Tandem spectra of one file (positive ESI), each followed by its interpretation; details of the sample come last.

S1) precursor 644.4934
71.0856 (55, C5H11+), 85.0998 (16), 87.0420 (6), 89.0599 (58, C4H9O2+), 96.0522 (5), 99.1176 (27, C7H15+), 111.1183 (14), 113.0585 (10), 133.0857 (53, C6H13O3+), 147.1152 (5), 153.0732 (7), 155.0978 (12), 161.1136 (9), 166.0886 (14), 177.1118 (9, C8H17O4+), 211.1202 (10, C11H17NO3+•), 221.1353 (17), 227.1987 (6), 235.7941 (10), 235.9049 (5), 265.1386 (5), 265.1626 (5), 266.1664 (8, C19H22O+•), 288.9222 (9), 301.2751 (13, C21H35N+•), 353.2096 (5), 459.2773 (18, C20H43O11+), 460.2784 (5), 483.8004 (8), 484.3004 (7), 571.7933 (5), 578.3962 (6), 627.4667 (58, C32H67O11+ (NH3 lost)), 628.4683 (27), 629.4686 (11), 644.4938 (100, C32H70NO11+ (precursor))
Annotation?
Ion formula C32H70NO11+; adduct and structure open. Likely class: Organooxygen compounds. (p = 0.98). Observed at 20.5 min.

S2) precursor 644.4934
71.0853 (38, C5H11+), 73.0641 (29, C4H9O+), 81.0303 (10), 85.1007 (45, C6H13+), 87.0423 (14), 89.0597 (94, C4H9O2+), 91.0753 (9, C4H11O2+), 97.0995 (5), 99.1153 (17), 113.1317 (9, C8H17+), 117.0912 (8, C6H13O2+), 118.0949 (8), 133.0852 (100, C6H13O3+), 134.0905 (12), 161.1147 (10), 165.0956 (7), 169.1926 (5), 175.0946 (13), 177.1115 (38, C8H17O4+), 213.2219 (5, C14H29O+), 219.1199 (9), 226.9486 (8), 250.1742 (7), 257.2474 (28, C16H33O2+), 266.1663 (12, C19H22O+•), 301.2733 (20, C18H37O3+), 302.2774 (9), 372.2255 (5), 397.2401 (8), 407.3363 (8, C22H47O6+), 459.2793 (17, C20H43O11+), 577.1176 (5), 627.4676 (80, C32H67O11+ (NH3 lost)), 628.4701 (28), 629.4789 (6), 644.4938 (92, C32H70NO11+ (precursor))
Best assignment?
Likely formula C32H66O11 ([M+NH4]+, ion C32H70NO11+). Likely class: Organooxygen compounds. (p = 0.94). Observed at 21.0 min.
Chance of each structure for C32H66O11 [M+NH4]+: CCCCCCCCCCCCOCCOCCOCCOCCOCCOCCOCCOCCOCCOCCO 0.51; other 0.49

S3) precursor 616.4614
71.0850 (32, C5H11+), 72.0885 (8), 73.0642 (7, C4H9O+), 83.0822 (6), 85.1009 (58, C6H13+), 86.1050 (7), 89.0600 (100, C4H9O2+), 90.0607 (13), 117.0892 (6), 133.0859 (93, C6H13O3+), 134.0864 (25), 135.1006 (9, C6H15O3+), 139.1464 (9), 175.1318 (8, C9H19O3+), 177.1114 (35, C8H17O4+), 185.1864 (9), 186.1912 (5), 221.1373 (26, C10H21O5+), 224.1505 (9), 233.0723 (5), 259.1848 (6), 265.1633 (8, C12H25O6+), 273.2386 (12), 274.2431 (7), 283.2635 (5, C18H35O2+), 288.9197 (6), 309.1910 (19, C14H29O7+), 341.1028 (11), 341.2070 (7), 447.0895 (7), 459.2814 (24, C20H43O11+), 589.3580 (10), 599.4354 (53, C30H63O11+ (NH3 lost)), 600.4378 (30), 601.4402 (6), 616.4632 (76, C30H66NO11+ (precursor))
Which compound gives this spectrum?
Likely formula C30H62O11 ([M+NH4]+, ion C30H66NO11+). Likely class: Organooxygen compounds. (p = 0.93). Observed at 19.7 min.
Chance of each structure for C30H62O11 [M+NH4]+: CCCCCCCCCCOCCOCCOCCOCCOCCOCCOCCOCCOCCOCCO 0.46; other 0.54

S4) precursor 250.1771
95.0852 (100, C7H11+), 95.1130 (8), 137.0931 (25, C7H14NaO+), 150.1015 (50), 179.1057 (24), 184.8910 (75), 184.9346 (7), 237.7725 (9)
Annotation?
Ion formula C13H25NNaO2+; adduct and structure open. Another ion of the same compound would help confirm this. (p = 0.97). Observed at 21.6 min.

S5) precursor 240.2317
70.0741 (41), 71.0860 (67, C5H11+), 74.0956 (21, C4H12N+), 81.0698 (100, C6H9+), 81.1074 (6), 83.0853 (27, C6H11+), 84.0808 (8, C5H10N+), 85.1021 (46), 88.9276 (6), 93.0691 (9, C7H9+), 109.1044 (16), 195.1360 (27), 233.9247 (5), 240.2313 (53, C15H30NO+ (precursor))
Which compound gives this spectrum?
Ion formula C15H30NO+; adduct and structure open. (p = 0.96). Observed at 17.6 min.

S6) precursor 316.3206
62.0598 (1, C2H8NO+), 70.0652 (7, C4H8N+), 71.0852 (6, C5H11+), 72.0871 (1), 85.0999 (2), 88.0753 (17, C4H10NO+), 89.0789 (1), 102.0915 (3, C5H12NO+), 106.0863 (17, C4H12NO2+), 107.0905 (1), 272.2928 (1), 298.3093 (6, C19H40NO+ (H2O lost)), 299.3161 (2), 316.3206 (100, C19H42NO2+ (precursor))
Annotation?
Level 3: related to the [M+H]+ ion of 2,2'-(Tetradecylimino)diethanol, CCCCCCCCCCCCCCN(CCO)CCO, with +CH2 (+14.0157 Da). 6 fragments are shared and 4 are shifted. So [M+H]+ of C19H41NO2. Reads as one more CH2 (methylated form or homolog). The scaffold is a hypothesis. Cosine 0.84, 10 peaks. Observed at 18.3 min.

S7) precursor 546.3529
81.0692 (12), 86.0966 (36, C5H12N+), 87.0448 (7), 104.1068 (93, C5H14NO+), 105.1109 (10), 146.9815 (11, C2H5NaO4P+), 149.0565 (5), 163.1094 (4), 184.8868 (6), 207.0995 (5), 238.1543 (7), 317.1638 (4), 411.1147 (10), 444.2537 (5), 459.3067 (7), 473.8279 (6), 477.2830 (9), 481.2819 (4), 487.2783 (100, C23H45NaO7P+ (C3H9N lost)), 488.2824 (22), 489.2864 (11), 546.3513 (53, C26H54NNaO7P+ (precursor))
Annotation?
Tentative: LPC 18:0 (C26H54NO7P, [M+Na]+). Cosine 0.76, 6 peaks. Observed at 21.3 min.

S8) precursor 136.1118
67.0548 (53, C5H7+ (C4H7N lost)), 68.0488 (8, C4H6N+ (C5H8 lost)), 91.0549 (29, C7H7+ (C2H7N lost)), 92.9911 (19), 93.0695 (33, C7H9+ (C2H5N lost)), 107.0354 (2), 120.0799 (36, C8H10N+ (CH4 lost)), 120.1001 (6), 121.0861 (25), 122.0830 (9), 128.9218 (4), 136.1115 (100, C9H14N+ (precursor))
Annotation?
Ion formula C9H14N+; adduct and structure open. (p = 1.00). Observed at 18.6 min.

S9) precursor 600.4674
71.0855 (32, C5H11+), 73.0651 (10, C4H9O+), 85.0998 (19), 89.0601 (79, C4H9O2+), 99.1170 (9, C7H15+), 103.0367 (6), 113.1321 (5, C8H17+), 114.1362 (8), 133.0857 (100, C6H13O3+), 169.1947 (5, C12H25+), 170.1954 (6), 173.1282 (5), 177.1118 (28, C8H17O4+), 179.1257 (6), 183.0981 (4), 221.1359 (29), 223.1558 (6), 301.2710 (11), 302.2755 (5), 327.1953 (7), 415.2534 (17, C18H39O10+), 433.3445 (4), 439.7790 (7), 449.7328 (5), 465.2101 (7), 467.1526 (4), 527.3918 (10), 535.0619 (6), 535.1082 (5), 539.4145 (14), 557.3312 (4), 571.8527 (5), 583.4391 (47, C30H63O10+ (NH3 lost)), 584.4453 (12), 585.4470 (5), 600.4648 (54, C30H66NO10+ (precursor))
What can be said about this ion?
Tentative: Polidocanol (C30H62O10, [M+NH4]+), CCCCCCCCCCCCOCCOCCOCCOCCOCCOCCOCCOCCOCCO, or a close isomer. Chain isomers are possible. Compound class: Organic oxygen compounds > Organooxygen compounds. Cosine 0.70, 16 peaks. Observed at 20.5 min.

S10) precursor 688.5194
71.0855 (11, C5H11+), 73.0638 (11, C4H9O+), 85.1013 (18, C6H13+), 87.0451 (11), 89.0596 (100, C4H9O2+), 97.1025 (6), 100.1210 (7), 109.1003 (4, C8H13+), 113.1317 (7, C8H17+), 117.0898 (6), 133.0854 (39, C6H13O3+), 134.0888 (10), 161.1172 (5, C8H17O3+), 165.1634 (9, C12H21+), 169.1925 (8), 175.0991 (9), 177.1102 (15), 221.1362 (10), 257.2485 (20, C16H33O2+), 258.2498 (7), 265.1629 (19, C12H25O6+), 265.9581 (6), 301.2738 (30, C18H37O3+), 307.2596 (5), 309.2722 (9), 349.1940 (4), 432.0787 (6), 503.3062 (5, C22H47O12+), 504.3703 (4), 576.4010 (6), 620.5367 (5), 641.3889 (12), 671.4931 (58, C34H71O12+ (NH3 lost)), 672.4935 (13), 682.5603 (6), 688.5219 (89, C34H74NO12+ (precursor))
What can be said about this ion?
Likely formula C34H70O12 ([M+NH4]+, ion C34H74NO12+). Likely class: Organooxygen compounds. (p = 0.84). Observed at 21.0 min.
Chance of each structure for C34H70O12 [M+NH4]+: CCCCCCCCCCCCOCCOCCOCCOCCOCCOCCOCCOCCOCCOCCOCCO 0.48; other 0.52

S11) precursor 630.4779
71.0855 (40, C5H11+), 72.0878 (6), 85.1008 (48, C6H13+), 87.0444 (6, C4H7O2+), 89.0597 (100, C4H9O2+), 97.1004 (4, C7H13+), 99.1168 (14, C7H15+), 117.0911 (11, C6H13O2+), 131.0706 (5, C6H11O3+), 133.0862 (59, C6H13O3+), 134.0896 (13), 155.1792 (12, C11H23+), 175.0943 (4), 177.1116 (33, C8H17O4+), 205.1437 (4, C10H21O4+), 221.1379 (15, C10H21O5+), 222.1411 (7), 243.2299 (22), 265.1629 (12, C12H25O6+), 266.1683 (4), 287.2570 (15, C17H35O3+), 309.1927 (5), 371.2243 (5), 459.2786 (13, C20H43O11+), 613.4496 (76, C31H65O11+ (NH3 lost)), 614.4563 (44), 615.4568 (10), 630.4774 (96, C31H68NO11+ (precursor))
Best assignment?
Likely formula C31H64O11 ([M+NH4]+, ion C31H68NO11+). Likely class: Organooxygen compounds. (p = 0.93). Observed at 20.1 min.
Chance of each structure for C31H64O11 [M+NH4]+: CCCCCCCCCCCOCCOCCOCCOCCOCCOCCOCCOCCOCCOCCO 0.48; other 0.52

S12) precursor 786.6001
184.0726 (100, C5H15NO4P+), 185.0795 (5, C9H13O4+), 186.0736 (5), 295.1873 (4), 430.9100 (4), 448.8744 (4), 779.1638 (6), 786.6001 (74, C44H85NO8P+ (precursor))
Best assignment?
phosphatidylcholine; PC 36:2; C44H84NO8P; [M+H]+. Observed at 20.7 min.

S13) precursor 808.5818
86.0947 (4), 117.0664 (5), 146.9817 (5, C2H5NaO4P+), 184.0748 (11, C12H10NO+), 185.0799 (3), 265.9574 (3), 269.2411 (2), 297.2745 (2), 303.6684 (4), 435.2576 (2), 447.3389 (2), 504.1178 (1), 512.0728 (2), 537.4780 (3), 538.4844 (2), 548.7613 (2), 551.5043 (2, C35H67O4+), 579.4200 (2), 589.3864 (3), 604.5383 (2), 605.8968 (2), 625.5137 (8), 626.5217 (4, C35H74NNaO4P+), 654.4069 (2, C33H62NNaO8P+), 661.5654 (6), 667.3633 (4), 742.4670 (2), 742.5180 (3), 749.5067 (10, C41H75NaO8P+ (C3H9N lost)), 749.6119 (2), 750.5029 (5, C40H74NNaO8P+ (C4H10 lost)), 750.5305 (3), 751.5148 (2, C40H75NNaO8P+•), 753.1179 (3), 767.5645 (2), 808.5808 (100, C44H84NNaO8P+ (precursor))
What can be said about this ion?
Ion formula C44H84NNaO8P+; adduct and structure open. Likely class: Glycerophospholipids. (p = 0.94). Observed at 21.2 min.

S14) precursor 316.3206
60.0442 (6), 69.0684 (6), 70.0644 (26), 71.0855 (44, C5H11+), 74.0600 (6), 85.1008 (37, C6H13+), 88.0745 (35), 89.0793 (12), 102.0906 (6), 106.0858 (94), 120.1019 (5), 215.0616 (4), 217.1175 (5), 219.0646 (4), 244.9558 (5), 255.2504 (6), 256.2591 (4), 316.3204 (100, C19H42NO2+ (precursor))
What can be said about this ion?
Ion formula C19H42NO2+; adduct and structure open. (p = 1.00). Observed at 17.8 min.

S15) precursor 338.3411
69.0693 (55, C5H9+), 71.0842 (28), 79.0539 (12, C6H7+), 81.0684 (40), 83.0475 (11), 83.0850 (46, C6H11+), 85.1004 (41, C6H13+), 93.0706 (32, C7H9+), 94.0735 (18), 95.0848 (47, C7H11+), 97.0646 (17, C6H9O+), 97.1008 (100, C7H13+), 99.0804 (31, C6H11O+), 100.0748 (35, C5H10NO+), 109.0999 (14), 111.0772 (18), 111.1181 (47), 114.0906 (19, C6H12NO+), 128.1069 (57, C7H14NO+), 135.1143 (13), 149.1326 (19, C11H17+), 150.0639 (20), 152.0696 (16), 155.9621 (8), 156.1392 (12), 165.0537 (21), 177.1627 (15, C13H21+), 183.7878 (6), 184.1712 (24), 251.2387 (9), 275.1541 (13), 282.2746 (6), 303.3009 (8), 307.1868 (8), 308.1600 (14), 321.3122 (20)
Annotation?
Ion formula C22H44NO+; adduct and structure open. (p = 1.00). Observed at 21.0 min.

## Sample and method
Organism: Homo sapiens
Acquired on: 6540 Q-TOF LC/MS
Material: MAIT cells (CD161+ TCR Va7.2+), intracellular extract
Treatment: IL-12/IL-18 cytokines
Time: 16 h
Study: Metabolomics Workbench ST001653 - GNPS Mucosal-Associated-Invariant-T (MAIT) cells stimulated with IL-12/IL-12, anti-CD3/CD28 or both for 16 hours
Accession: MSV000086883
